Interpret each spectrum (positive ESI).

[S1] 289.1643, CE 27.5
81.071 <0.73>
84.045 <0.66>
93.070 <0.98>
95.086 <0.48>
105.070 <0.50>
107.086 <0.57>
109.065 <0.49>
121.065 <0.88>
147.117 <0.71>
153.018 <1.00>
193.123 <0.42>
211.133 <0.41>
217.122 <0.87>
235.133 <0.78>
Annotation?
C14H25O6+; most likely C14H24O6 as [M+H]+. No structure assigned.
Candidates for C14H24O6 [M+H]+, with the chance of each: 3,10-dihydroxy-4,9-dimethyldodec-6-enedioic acid, CC(CC=CCC(C)C(O)CC(=O)O)C(O)CC(=O)O (30%); not listed (70%)
Assigned peaks: 235.133 = C14H19O3+ (3 H2O lost); 217.122 = C14H17O2+ (H8O4 lost); 211.133 = C12H19O3+ (C2H6O3 lost); 193.123 = C12H17O2+ (C2H8O4 lost); 153.018 = C7H5O4+; 147.117 = C11H15+; 121.065 = C8H9O+; 109.065 = C7H9O+; 107.086 = C8H11+; 105.070 = C8H9+; 95.086 = C7H11+; 93.070 = C7H9+; 81.071 = C6H9+

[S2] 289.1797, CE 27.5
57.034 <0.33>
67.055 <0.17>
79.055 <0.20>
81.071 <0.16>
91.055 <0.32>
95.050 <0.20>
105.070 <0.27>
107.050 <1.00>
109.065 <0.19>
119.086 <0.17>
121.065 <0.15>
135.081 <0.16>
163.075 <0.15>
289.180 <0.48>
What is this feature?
Ion formula C18H25O3+; adduct and structure open.
Assigned peaks: 289.180 = precursor; 163.075 = C10H11O2+; 135.081 = C9H11O+; 121.065 = C8H9O+; 119.086 = C9H11+; 109.065 = C7H9O+; 107.050 = C7H7O+; 105.070 = C8H9+; 95.050 = C6H7O+; 91.055 = C7H7+; 81.071 = C6H9+; 79.055 = C6H7+; 67.055 = C5H7+; 57.034 = C3H5O+

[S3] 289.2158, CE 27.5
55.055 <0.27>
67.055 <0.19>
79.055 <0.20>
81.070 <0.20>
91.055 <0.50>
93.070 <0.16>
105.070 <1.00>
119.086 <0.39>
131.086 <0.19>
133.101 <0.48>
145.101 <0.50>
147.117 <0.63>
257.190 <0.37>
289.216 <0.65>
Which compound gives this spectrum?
Ion formula C19H29O2+; adduct and structure open.
Assigned peaks: 289.216 = precursor; 257.190 = C18H25O+ (CH4O lost); 147.117 = C11H15+; 145.101 = C11H13+; 133.101 = C10H13+; 131.086 = C10H11+; 119.086 = C9H11+; 105.070 = C8H9+; 93.070 = C7H9+; 91.055 = C7H7+; 81.070 = C6H9+; 79.055 = C6H7+; 67.055 = C5H7+; 55.055 = C4H7+

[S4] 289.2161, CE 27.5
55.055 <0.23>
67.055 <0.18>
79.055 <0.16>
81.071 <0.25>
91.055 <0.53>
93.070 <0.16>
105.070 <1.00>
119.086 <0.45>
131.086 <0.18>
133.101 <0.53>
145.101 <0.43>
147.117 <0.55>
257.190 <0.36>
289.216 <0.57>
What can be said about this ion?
Ion formula C19H29O2+; adduct and structure open.
Assigned peaks: 289.216 = precursor; 257.190 = C18H25O+ (CH4O lost); 147.117 = C11H15+; 145.101 = C11H13+; 133.101 = C10H13+; 131.086 = C10H11+; 119.086 = C9H11+; 105.070 = C8H9+; 93.070 = C7H9+; 91.055 = C7H7+; 81.071 = C6H9+; 79.055 = C6H7+; 67.055 = C5H7+; 55.055 = C4H7+

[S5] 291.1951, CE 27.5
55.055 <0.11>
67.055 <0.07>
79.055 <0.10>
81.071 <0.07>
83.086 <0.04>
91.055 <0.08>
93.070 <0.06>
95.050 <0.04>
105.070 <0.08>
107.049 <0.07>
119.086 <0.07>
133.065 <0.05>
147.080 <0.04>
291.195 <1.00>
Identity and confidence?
Ion formula C18H27O3+; adduct and structure open.
Assigned peaks: 291.195 = precursor; 147.080 = C10H11O+; 133.065 = C9H9O+; 119.086 = C9H11+; 107.049 = C7H7O+; 105.070 = C8H9+; 95.050 = C6H7O+; 93.070 = C7H9+; 91.055 = C7H7+; 83.086 = C6H11+; 81.071 = C6H9+; 79.055 = C6H7+; 67.055 = C5H7+; 55.055 = C4H7+

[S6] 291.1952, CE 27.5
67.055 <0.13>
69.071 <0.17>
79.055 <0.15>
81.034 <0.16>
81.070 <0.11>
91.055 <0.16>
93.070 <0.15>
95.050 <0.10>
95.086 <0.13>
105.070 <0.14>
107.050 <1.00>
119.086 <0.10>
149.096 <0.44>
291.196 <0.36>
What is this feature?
Level 3: related to FA 18:4, with +O -H2 (+13.9793 Da). That gives C18H26O3 ([M+H]+). Probably CH2 oxidized to a carbonyl; the site is not known. The scaffold is a hypothesis.
Assigned peaks: 291.196 = precursor; 149.096 = C10H13O+; 119.086 = C9H11+; 107.050 = C7H7O+; 105.070 = C8H9+; 95.086 = C7H11+; 95.050 = C6H7O+; 93.070 = C7H9+; 91.055 = C7H7+; 81.070 = C6H9+; 81.034 = C5H5O+; 79.055 = C6H7+; 69.071 = C5H9+; 67.055 = C5H7+

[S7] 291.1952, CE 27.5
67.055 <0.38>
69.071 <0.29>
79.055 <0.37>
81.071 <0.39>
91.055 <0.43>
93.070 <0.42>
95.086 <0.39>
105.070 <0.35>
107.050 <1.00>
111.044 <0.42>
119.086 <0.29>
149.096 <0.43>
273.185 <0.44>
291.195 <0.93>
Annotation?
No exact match. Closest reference: FA 18:3;O2 ([M+H-H2O]+ 293.2111), shifted by -2.0157 (-H2). That gives C18H27O3+. The scaffold is a hypothesis.
Assigned peaks: 291.195 = precursor; 273.185 = C18H25O2+ (H2O lost); 149.096 = C10H13O+; 119.086 = C9H11+; 107.050 = C7H7O+; 105.070 = C8H9+; 95.086 = C7H11+; 93.070 = C7H9+; 91.055 = C7H7+; 81.071 = C6H9+; 79.055 = C6H7+; 69.071 = C5H9+; 67.055 = C5H7+

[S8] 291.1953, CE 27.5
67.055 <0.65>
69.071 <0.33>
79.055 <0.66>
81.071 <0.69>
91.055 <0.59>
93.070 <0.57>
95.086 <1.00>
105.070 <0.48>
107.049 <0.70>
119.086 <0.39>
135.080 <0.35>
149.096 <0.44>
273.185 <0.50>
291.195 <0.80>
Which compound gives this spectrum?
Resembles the [M+H-H2O]+ spectrum of FA 18:3;O2 (m/z 293.2111); the precursor differs by -H2. That gives C18H27O3+. The formula is firmer than the structure.
Assigned peaks: 291.195 = precursor; 273.185 = C18H25O2+ (H2O lost); 149.096 = C10H13O+; 135.080 = C9H11O+; 119.086 = C9H11+; 107.049 = C7H7O+; 105.070 = C8H9+; 95.086 = C7H11+; 93.070 = C7H9+; 91.055 = C7H7+; 81.071 = C6H9+; 79.055 = C6H7+; 69.071 = C5H9+; 67.055 = C5H7+

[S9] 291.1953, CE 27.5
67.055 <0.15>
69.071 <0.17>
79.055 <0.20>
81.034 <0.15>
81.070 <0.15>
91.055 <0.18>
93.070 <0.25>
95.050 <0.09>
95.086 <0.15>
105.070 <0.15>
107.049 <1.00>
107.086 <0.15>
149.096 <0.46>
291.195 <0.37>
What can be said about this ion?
Ion formula C18H27O3+; adduct and structure open.
Assigned peaks: 291.195 = precursor; 149.096 = C10H13O+; 107.086 = C8H11+; 107.049 = C7H7O+; 105.070 = C8H9+; 95.086 = C7H11+; 95.050 = C6H7O+; 93.070 = C7H9+; 91.055 = C7H7+; 81.070 = C6H9+; 81.034 = C5H5O+; 79.055 = C6H7+; 69.071 = C5H9+; 67.055 = C5H7+

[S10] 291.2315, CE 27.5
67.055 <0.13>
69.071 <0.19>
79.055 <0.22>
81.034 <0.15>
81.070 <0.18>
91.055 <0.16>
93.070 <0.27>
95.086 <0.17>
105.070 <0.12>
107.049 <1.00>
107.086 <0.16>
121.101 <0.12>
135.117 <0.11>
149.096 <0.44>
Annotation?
Ion formula C19H31O2+; adduct and structure open.
Assigned peaks: 149.096 = C10H13O+; 135.117 = C10H15+; 121.101 = C9H13+; 107.086 = C8H11+; 107.049 = C7H7O+; 105.070 = C8H9+; 95.086 = C7H11+; 93.070 = C7H9+; 91.055 = C7H7+; 81.070 = C6H9+; 81.034 = C5H5O+; 79.055 = C6H7+; 69.071 = C5H9+; 67.055 = C5H7+

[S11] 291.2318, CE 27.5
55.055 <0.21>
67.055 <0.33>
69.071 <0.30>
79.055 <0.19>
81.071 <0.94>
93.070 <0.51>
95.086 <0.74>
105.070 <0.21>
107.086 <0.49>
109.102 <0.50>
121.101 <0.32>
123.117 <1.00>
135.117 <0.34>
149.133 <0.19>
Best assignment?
Ion formula C19H31O2+; adduct and structure open. Likely class: Fatty Acyls.
Assigned peaks: 149.133 = C11H17+; 135.117 = C10H15+; 123.117 = C9H15+; 121.101 = C9H13+; 109.102 = C8H13+; 107.086 = C8H11+; 105.070 = C8H9+; 95.086 = C7H11+; 93.070 = C7H9+; 81.071 = C6H9+; 79.055 = C6H7+; 69.071 = C5H9+; 67.055 = C5H7+; 55.055 = C4H7+

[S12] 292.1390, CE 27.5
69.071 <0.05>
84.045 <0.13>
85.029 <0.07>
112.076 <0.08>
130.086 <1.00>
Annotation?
C12H22NO7+; most likely C12H21NO7 as [M+H]+. No structure assigned. Likely class: Organooxygen compounds.
Assigned peaks: 130.086 = C6H12NO2+; 112.076 = C6H10NO+; 85.029 = C4H5O2+; 84.045 = C4H6NO+; 69.071 = C5H9+

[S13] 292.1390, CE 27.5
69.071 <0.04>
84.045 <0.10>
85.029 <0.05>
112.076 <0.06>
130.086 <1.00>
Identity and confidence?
Ion formula C12H22NO7+; adduct and structure open. Likely class: Organooxygen compounds.
Assigned peaks: 130.086 = C6H12NO2+; 112.076 = C6H10NO+; 85.029 = C4H5O2+; 84.045 = C4H6NO+; 69.071 = C5H9+

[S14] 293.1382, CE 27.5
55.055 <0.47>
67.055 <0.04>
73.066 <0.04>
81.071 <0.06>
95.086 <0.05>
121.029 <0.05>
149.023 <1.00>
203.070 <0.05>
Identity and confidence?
Ion formula C16H21O5+; adduct and structure open.
Assigned peaks: 203.070 = C12H11O3+ (C4H10O2 lost); 149.023 = C8H5O3+; 121.029 = C7H5O2+; 95.086 = C7H11+; 81.071 = C6H9+; 73.066 = C4H9O+; 67.055 = C5H7+; 55.055 = C4H7+

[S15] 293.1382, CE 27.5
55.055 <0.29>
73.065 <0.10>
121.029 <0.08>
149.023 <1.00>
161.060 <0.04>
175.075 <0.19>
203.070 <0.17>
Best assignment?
Ion formula C16H21O5+; adduct and structure open. Likely class: Benzene and substituted derivatives.
Assigned peaks: 203.070 = C12H11O3+ (C4H10O2 lost); 175.075 = C11H11O2+; 161.060 = C10H9O2+; 149.023 = C8H5O3+; 121.029 = C7H5O2+; 73.065 = C4H9O+; 55.055 = C4H7+

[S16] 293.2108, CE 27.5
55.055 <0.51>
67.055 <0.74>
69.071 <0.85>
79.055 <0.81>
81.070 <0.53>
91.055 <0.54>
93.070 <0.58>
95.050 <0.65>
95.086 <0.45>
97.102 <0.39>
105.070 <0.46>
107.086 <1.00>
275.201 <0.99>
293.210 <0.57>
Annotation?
Ion formula C18H29O3+; adduct and structure open. Likely class: Fatty Acyls.
Assigned peaks: 293.210 = precursor; 275.201 = C18H27O2+ (H2O lost); 107.086 = C8H11+; 105.070 = C8H9+; 97.102 = C7H13+; 95.086 = C7H11+; 95.050 = C6H7O+; 93.070 = C7H9+; 91.055 = C7H7+; 81.070 = C6H9+; 79.055 = C6H7+; 69.071 = C5H9+; 67.055 = C5H7+; 55.055 = C4H7+

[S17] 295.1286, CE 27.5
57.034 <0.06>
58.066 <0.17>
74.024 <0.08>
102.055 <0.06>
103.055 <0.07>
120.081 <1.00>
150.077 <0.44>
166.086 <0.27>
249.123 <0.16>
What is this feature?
C14H19N2O5+; most likely C14H18N2O5 as [M+H]+. No structure assigned. Likely class: Carboxylic acids and derivatives.
Candidates for C14H18N2O5 [M+H]+, with the chance of each: CC(C(=O)NC(Cc1ccccc1)C(=O)O)C(N)C(=O)O (in silico) (19%); CC(C(=O)O)C(N)C(=O)NC(Cc1ccccc1)C(=O)O (in silico) (3%); not listed (78%)
Assigned peaks: 249.123 = C13H17N2O3+ (CH2O2 lost); 166.086 = C9H12NO2+; 120.081 = C8H10N+; 103.055 = C8H7+; 102.055 = C4H8NO2+; 74.024 = C2H4NO2+; 58.066 = C3H8N+; 57.034 = C3H5O+

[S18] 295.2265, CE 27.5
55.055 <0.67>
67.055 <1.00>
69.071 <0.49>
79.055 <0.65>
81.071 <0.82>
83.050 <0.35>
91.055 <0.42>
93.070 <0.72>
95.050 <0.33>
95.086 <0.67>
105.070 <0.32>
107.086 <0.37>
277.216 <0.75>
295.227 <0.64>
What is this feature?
Ion formula C18H31O3+; adduct and structure open.
Assigned peaks: 295.227 = precursor; 277.216 = C18H29O2+ (H2O lost); 107.086 = C8H11+; 105.070 = C8H9+; 95.086 = C7H11+; 95.050 = C6H7O+; 93.070 = C7H9+; 91.055 = C7H7+; 83.050 = C5H7O+; 81.071 = C6H9+; 79.055 = C6H7+; 69.071 = C5H9+; 67.055 = C5H7+; 55.055 = C4H7+

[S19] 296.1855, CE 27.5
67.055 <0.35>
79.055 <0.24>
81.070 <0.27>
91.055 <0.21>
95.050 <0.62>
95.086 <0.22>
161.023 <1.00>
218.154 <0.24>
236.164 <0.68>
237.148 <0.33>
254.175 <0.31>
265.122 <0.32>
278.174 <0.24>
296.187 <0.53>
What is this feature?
Ion formula C16H26NO4+; adduct and structure open.
Assigned peaks: 296.187 = precursor; 278.174 = C16H24NO3+ (H2O lost); 254.175 = C14H24NO3+ (C2H2O lost); 237.148 = C14H21O3+ (C2H5NO lost); 236.164 = C14H22NO2+ (C2H4O2 lost); 218.154 = C14H20NO+ (C2H6O3 lost); 161.023 = C9H5O3+; 95.086 = C7H11+; 95.050 = C6H7O+; 91.055 = C7H7+; 81.070 = C6H9+; 79.055 = C6H7+; 67.055 = C5H7+

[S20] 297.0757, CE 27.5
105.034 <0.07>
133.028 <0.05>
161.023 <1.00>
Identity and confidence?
C17H13O5+; most likely C17H12O5 as [M+H]+. No structure assigned.
Assigned peaks: 161.023 = C9H5O3+; 133.028 = C8H5O2+; 105.034 = C7H5O+

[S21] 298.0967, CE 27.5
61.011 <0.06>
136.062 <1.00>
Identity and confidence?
Level 2: 5'-methylthioadenosine | C11H15N5O3S | [M+H]+ | CSCC1OC(n2cnc3c(N)ncnc32)C(O)C1O. Compound class: 5-deoxyribonucleosides.
Assigned peaks: 136.062 = C5H6N5+ protonated adenine; 61.011 = C2H5S+

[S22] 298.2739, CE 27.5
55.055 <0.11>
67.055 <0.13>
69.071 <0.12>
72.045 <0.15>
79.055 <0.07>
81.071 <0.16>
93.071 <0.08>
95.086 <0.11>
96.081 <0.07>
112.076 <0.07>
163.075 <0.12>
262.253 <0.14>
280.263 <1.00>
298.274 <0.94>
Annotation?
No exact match. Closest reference: SPB 17:1;O2 ([M+H]+ 286.2741), shifted by +12.0000 (+C). Formula C18H35NO2, [M+H]+. The scaffold is a hypothesis.
Assigned peaks: 298.274 = precursor; 280.263 = C18H34NO+ (H2O lost); 262.253 = C18H32N+ (2 H2O lost); 112.076 = C6H10NO+; 96.081 = C6H10N+; 95.086 = C7H11+; 93.071 = C7H9+; 81.071 = C6H9+; 79.055 = C6H7+; 72.045 = C3H6NO+; 69.071 = C5H9+; 67.055 = C5H7+; 55.055 = C4H7+

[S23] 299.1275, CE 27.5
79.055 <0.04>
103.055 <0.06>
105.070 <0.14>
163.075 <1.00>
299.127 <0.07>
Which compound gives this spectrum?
Ion formula C18H19O4+; adduct and structure open.
Assigned peaks: 299.127 = precursor; 163.075 = C10H11O2+; 105.070 = C8H9+; 103.055 = C8H7+; 79.055 = C6H7+

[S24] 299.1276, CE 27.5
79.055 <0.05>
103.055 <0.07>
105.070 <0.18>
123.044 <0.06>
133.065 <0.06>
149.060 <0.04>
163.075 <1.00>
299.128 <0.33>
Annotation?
Ion formula C18H19O4+; adduct and structure open.
Assigned peaks: 299.128 = precursor; 163.075 = C10H11O2+; 149.060 = C9H9O2+; 133.065 = C9H9O+; 123.044 = C7H7O2+; 105.070 = C8H9+; 103.055 = C8H7+; 79.055 = C6H7+

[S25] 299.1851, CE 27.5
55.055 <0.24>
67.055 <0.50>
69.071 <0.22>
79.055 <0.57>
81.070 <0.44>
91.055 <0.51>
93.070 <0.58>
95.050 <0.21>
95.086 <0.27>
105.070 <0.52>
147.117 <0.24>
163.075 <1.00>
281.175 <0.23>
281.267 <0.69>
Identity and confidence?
Ion formula C16H27O5+; adduct and structure open.
Assigned peaks: 281.175 = C16H25O4+ (H2O lost); 163.075 = C10H11O2+; 147.117 = C11H15+; 105.070 = C8H9+; 95.086 = C7H11+; 95.050 = C6H7O+; 93.070 = C7H9+; 91.055 = C7H7+; 81.070 = C6H9+; 79.055 = C6H7+; 69.071 = C5H9+; 67.055 = C5H7+; 55.055 = C4H7+

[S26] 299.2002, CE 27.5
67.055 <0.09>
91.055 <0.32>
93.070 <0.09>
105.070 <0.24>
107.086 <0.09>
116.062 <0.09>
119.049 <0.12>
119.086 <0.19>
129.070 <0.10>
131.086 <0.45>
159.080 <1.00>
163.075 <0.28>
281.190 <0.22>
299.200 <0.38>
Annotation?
Ion formula C20H27O2+; adduct and structure open.
Assigned peaks: 299.200 = precursor; 281.190 = C20H25O+ (H2O lost); 163.075 = C10H11O2+; 159.080 = C11H11O+; 131.086 = C10H11+; 129.070 = C10H9+; 119.086 = C9H11+; 119.049 = C8H7O+; 107.086 = C8H11+; 105.070 = C8H9+; 93.070 = C7H9+; 91.055 = C7H7+; 67.055 = C5H7+

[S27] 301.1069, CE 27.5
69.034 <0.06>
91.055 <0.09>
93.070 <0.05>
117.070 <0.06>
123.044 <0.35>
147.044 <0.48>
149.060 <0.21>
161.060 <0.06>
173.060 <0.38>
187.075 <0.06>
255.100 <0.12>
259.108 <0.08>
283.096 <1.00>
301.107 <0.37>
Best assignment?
Ion formula C17H17O5+; adduct and structure open.
Assigned peaks: 301.107 = precursor; 283.096 = C17H15O4+ (H2O lost); 187.075 = C12H11O2+; 173.060 = C11H9O2+; 161.060 = C10H9O2+; 149.060 = C9H9O2+; 147.044 = C9H7O2+; 123.044 = C7H7O2+; 117.070 = C9H9+; 93.070 = C7H9+; 91.055 = C7H7+; 69.034 = C4H5O+

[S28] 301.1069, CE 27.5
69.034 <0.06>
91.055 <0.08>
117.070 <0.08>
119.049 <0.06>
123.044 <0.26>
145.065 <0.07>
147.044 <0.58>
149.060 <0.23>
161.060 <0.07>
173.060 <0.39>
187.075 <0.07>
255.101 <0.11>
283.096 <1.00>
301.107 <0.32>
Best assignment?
Ion formula C17H17O5+; adduct and structure open.
Assigned peaks: 301.107 = precursor; 283.096 = C17H15O4+ (H2O lost); 255.101 = C16H15O3+ (CH2O2 lost); 187.075 = C12H11O2+; 173.060 = C11H9O2+; 161.060 = C10H9O2+; 149.060 = C9H9O2+; 147.044 = C9H7O2+; 145.065 = C10H9O+; 123.044 = C7H7O2+; 119.049 = C8H7O+; 117.070 = C9H9+; 91.055 = C7H7+; 69.034 = C4H5O+

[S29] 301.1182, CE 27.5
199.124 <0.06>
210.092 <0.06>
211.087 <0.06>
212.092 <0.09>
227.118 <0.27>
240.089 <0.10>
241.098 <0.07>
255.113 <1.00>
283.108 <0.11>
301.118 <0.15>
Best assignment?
C16H17N2O4+; most likely C16H16N2O4 as [M+H]+. No structure assigned.
Assigned peaks: 301.118 = precursor; 283.108 = C16H15N2O3+ (H2O lost); 255.113 = C15H15N2O2+ (CH2O2 lost); 241.098 = C14H13N2O2+ (C2H4O2 lost); 240.089 = C14H12N2O2+•; 227.118 = C14H15N2O+ (C2H2O3 lost); 212.092 = C10H14NO4+ (C6H3N lost); 211.087 = C13H11N2O+ (C3H6O3 lost); 210.092 = C14H12NO+ (C2H5NO3 lost); 199.124 = C13H15N2+

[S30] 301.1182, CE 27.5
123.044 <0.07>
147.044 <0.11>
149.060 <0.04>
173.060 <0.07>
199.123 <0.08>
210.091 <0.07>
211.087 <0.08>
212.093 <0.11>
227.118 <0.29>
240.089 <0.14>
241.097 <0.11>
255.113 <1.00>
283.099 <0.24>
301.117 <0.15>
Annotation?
C16H17N2O4+; most likely C16H16N2O4 as [M+H]+. No structure assigned.
Assigned peaks: 301.117 = precursor; 255.113 = C15H15N2O2+ (CH2O2 lost); 241.097 = C14H13N2O2+ (C2H4O2 lost); 240.089 = C14H12N2O2+•; 227.118 = C14H15N2O+ (C2H2O3 lost); 212.093 = C10H14NO4+ (C6H3N lost); 211.087 = C13H11N2O+ (C3H6O3 lost); 210.091 = C14H12NO+ (C2H5NO3 lost); 199.123 = C13H15N2+; 173.060 = C11H9O2+; 149.060 = C9H9O2+; 147.044 = C9H7O2+; 123.044 = C7H7O2+

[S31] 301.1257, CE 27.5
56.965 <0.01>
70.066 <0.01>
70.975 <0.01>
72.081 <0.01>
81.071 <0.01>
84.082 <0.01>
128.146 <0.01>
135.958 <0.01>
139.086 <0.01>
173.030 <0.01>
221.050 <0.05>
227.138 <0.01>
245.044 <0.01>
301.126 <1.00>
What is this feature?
Unassigned.

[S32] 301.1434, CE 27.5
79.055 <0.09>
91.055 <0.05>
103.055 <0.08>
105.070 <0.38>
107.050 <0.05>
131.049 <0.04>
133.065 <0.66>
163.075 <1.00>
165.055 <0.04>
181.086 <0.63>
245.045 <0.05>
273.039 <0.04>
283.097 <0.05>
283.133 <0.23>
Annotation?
Ion formula C18H21O4+; adduct and structure open.
Assigned peaks: 283.133 = C18H19O3+ (H2O lost); 181.086 = C10H13O3+; 165.055 = C9H9O3+; 163.075 = C10H11O2+; 133.065 = C9H9O+; 131.049 = C9H7O+; 107.050 = C7H7O+; 105.070 = C8H9+; 103.055 = C8H7+; 91.055 = C7H7+; 79.055 = C6H7+

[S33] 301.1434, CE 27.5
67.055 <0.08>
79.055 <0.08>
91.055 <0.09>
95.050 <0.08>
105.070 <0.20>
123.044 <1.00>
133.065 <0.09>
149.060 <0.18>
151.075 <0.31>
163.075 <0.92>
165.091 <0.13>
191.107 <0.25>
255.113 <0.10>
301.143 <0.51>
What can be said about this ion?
Ion formula C18H21O4+; adduct and structure open.
Assigned peaks: 301.143 = precursor; 191.107 = C12H15O2+; 165.091 = C10H13O2+; 163.075 = C10H11O2+; 151.075 = C9H11O2+; 149.060 = C9H9O2+; 133.065 = C9H9O+; 123.044 = C7H7O2+; 105.070 = C8H9+; 95.050 = C6H7O+; 91.055 = C7H7+; 79.055 = C6H7+; 67.055 = C5H7+

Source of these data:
Study organism: Morus alba
Mass spectrometer: Q Exactive
Project: Reference metabolome of Morus alba, several tissues, redundant spectra removed
